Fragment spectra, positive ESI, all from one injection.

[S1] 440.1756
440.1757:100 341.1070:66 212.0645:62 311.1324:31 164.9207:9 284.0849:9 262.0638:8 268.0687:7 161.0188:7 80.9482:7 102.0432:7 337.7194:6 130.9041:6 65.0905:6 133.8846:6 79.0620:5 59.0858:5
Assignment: Ion C16H27N5NaO8+, likely [M+Na]+ of C16H27N5O8; structure open. Confidence 0.94. RT 27 s.
Ranked candidates for C16H27N5O8 [M+Na]+: 0.11 CC(C)C(NC(=O)CNC(=O)C(CC(N)=O)NC(=O)CCC(N)C(=O)O)C(=O)O (in silico); 0.89 something else
Peak formulas, by exact mass: m/z 59.0858 C4H11+; m/z 161.0188 C4H5N2O5+; m/z 212.0645 C6H11N3NaO4+; m/z 268.0687 C9H10N5O5+ (loss of C7H17NaO3); m/z 311.1324 C11H20N4NaO5+ (loss of C5H7NO3); m/z 341.1070 C11H18N4NaO7+ (loss of C5H9NO); m/z 440.1757 C16H27N5NaO8+ precursor

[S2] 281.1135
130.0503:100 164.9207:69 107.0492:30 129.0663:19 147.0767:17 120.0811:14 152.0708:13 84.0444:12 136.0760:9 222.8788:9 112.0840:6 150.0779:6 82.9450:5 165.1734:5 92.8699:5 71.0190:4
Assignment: Ion C13H17N2O5+, likely [M+H]+ of C13H16N2O5; structure open. Class: Carboxylic acids and derivatives. Confidence 0.93. RT 41 s.
Ranked candidates for C13H16N2O5 [M+H]+: 0.21 NC(=O)CCC(NC(=O)Cc1ccc(O)cc1)C(=O)O (in silico); 0.08 3-hydroxyphenylacetoylglutamine, NC(=O)CCC(NC(=O)Cc1cccc(O)c1)C(=O)O; 0.71 something else
Peak formulas, by exact mass: m/z 84.0444 C4H6NO+ (loss of C9H11NO4); m/z 107.0492 C7H7O+ (loss of C6H10N2O4); m/z 120.0811 C8H10N+ (loss of C5H7NO5); m/z 129.0663 C5H9N2O2+ (loss of C8H8O3); m/z 130.0503 C5H8NO3+ (loss of C8H9NO2); m/z 136.0760 C8H10NO+ (loss of C5H7NO4); m/z 147.0767 C5H11N2O3+ (loss of C8H6O2); m/z 152.0708 C8H10NO2+ (loss of C5H7NO3)

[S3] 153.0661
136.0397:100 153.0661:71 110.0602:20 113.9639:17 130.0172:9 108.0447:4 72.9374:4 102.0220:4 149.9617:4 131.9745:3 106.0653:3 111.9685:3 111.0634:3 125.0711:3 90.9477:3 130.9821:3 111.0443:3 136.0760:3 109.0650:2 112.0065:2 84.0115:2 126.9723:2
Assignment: Ion C7H9N2O2+, likely [M+H]+ of C7H8N2O2; structure open. Confidence 0.90. RT 45 s.
Peak formulas, by exact mass: m/z 108.0447 C6H6NO+ (loss of CH3NO); m/z 110.0602 C6H8NO+ (loss of HNCO); m/z 136.0397 C7H6NO2+ (loss of NH3); m/z 153.0661 C7H9N2O2+ precursor

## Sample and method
Organism or sample type: Homo sapiens
Mass spectrometer: Q Exactive
Study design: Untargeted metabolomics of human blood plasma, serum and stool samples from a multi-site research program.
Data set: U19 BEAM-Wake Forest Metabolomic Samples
